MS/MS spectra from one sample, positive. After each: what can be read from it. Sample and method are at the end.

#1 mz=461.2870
95.0856/6 [C7H11+] 99.0441/7 [C5H7O2+]
101.0598/6 [C5H9O2+] 107.0856/5 [C8H11+]
109.1008/5 [C8H13+] 119.0851/5 [C9H11+]
121.1011/7 [C9H13+] 127.0386/5 [C6H7O3+]
143.0707/5 [C7H11O3+] 143.0857/4 [C11H11+]
145.1015/26 [C11H13+] 147.1168/17 [C11H15+]
157.1005/5 [C12H13+] 159.1166/15 [C12H15+]
211.1480/5 [C16H19+] 251.1792/19 [C19H23+]
253.1952/6 [C19H25+] 257.1899/5 [C18H25O+]
267.1739/5 [C19H23O+] 269.1899/46 [C19H25O+]
271.2045/23 [C19H27O+] 285.1840/6 [C19H25O2+]
287.2000/100 [C19H27O2+] 301.1808/5 [C19H25O3+]
407.2544/4 425.2681/15 [C27H37O4+ loss of 2 H2O]
443.2771/19 461.2899/16 [precursor]
ID: The ion is C27H41O6+. Likely class: Steroids and steroid derivatives. Estimated probability 1.00. It comes off at 5.1 min.

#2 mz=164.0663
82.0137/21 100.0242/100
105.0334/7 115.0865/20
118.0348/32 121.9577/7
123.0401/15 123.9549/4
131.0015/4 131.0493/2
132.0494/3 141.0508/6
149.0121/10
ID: No annotation. It comes off at 5.1 min.

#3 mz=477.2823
81.0699/7 [C6H9+] 95.0854/6 [C7H11+]
99.0439/12 [C5H7O2+] 109.0647/84 [C7H9O+]
115.0388/6 [C5H7O3+] 133.1010/6 [C10H13+]
145.1010/6 [C11H13+] 147.1165/9 [C11H15+]
157.1014/7 [C12H13+] 159.1166/10 [C12H15+]
209.1328/7 [C16H17+] 213.1637/8 [C16H21+]
227.1790/16 [C17H23+] 241.1950/11 [C18H25+]
249.1634/6 [C19H21+] 251.1791/67 [C19H23+]
267.1733/9 [C19H23O+] 269.1895/100 [C19H25O+]
281.2259/10 [C21H29+] 285.1845/20 [C19H25O2+]
287.2001/25 [C19H27O2+] 297.2201/6 [C21H29O+]
303.1937/19 405.2411/5 [C27H33O3+ loss of H8O4]
423.2523/15 [C27H35O4+ loss of 3 H2O] 441.2639/12 [C27H37O5+ loss of 2 H2O]
459.2724/14 [C27H39O6+ loss of H2O] 477.2812/8 [precursor]
ID: The ion is C27H41O7+. Estimated probability 0.99. It comes off at 5.0 min.

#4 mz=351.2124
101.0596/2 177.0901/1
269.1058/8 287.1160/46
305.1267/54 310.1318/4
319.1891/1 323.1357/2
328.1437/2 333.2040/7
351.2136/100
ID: No annotation. It comes off at 5.1 min.

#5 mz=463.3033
95.0856/13 [C7H11+] 99.0438/8 [C5H7O2+]
109.0646/36 [C7H9O+] 113.0597/7 [C6H9O2+]
135.1162/12 [C10H15+] 145.1008/22 [C11H13+]
147.1169/26 [C11H15+] 159.1167/8 [C12H15+]
173.1319/12 [C13H17+] 223.1482/74 [C17H19+]
239.1791/37 [C18H23+] 241.1949/28 [C18H25+]
251.1790/27 [C19H23+] 253.1949/42 [C19H25+]
257.1893/100 [C18H25O+] 259.2051/21 [C18H27O+]
267.1740/36 269.1895/95 [C19H25O+]
270.1932/14 271.2056/83 [C19H27O+]
272.2093/7 285.1843/95 [C19H25O2+]
287.2004/71 [C19H27O2+] 288.2043/7
289.2150/23 [C19H29O2+] 303.1948/84 [C19H27O3+]
445.2936/28 [C27H41O5+ loss of H2O] 463.3039/14 [precursor]
ID: The ion is C27H43O6+. Estimated probability 0.99. It comes off at 5.1 min.

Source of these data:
Species: Equus quagga boehmi
MS platform: Q Exactive
Sample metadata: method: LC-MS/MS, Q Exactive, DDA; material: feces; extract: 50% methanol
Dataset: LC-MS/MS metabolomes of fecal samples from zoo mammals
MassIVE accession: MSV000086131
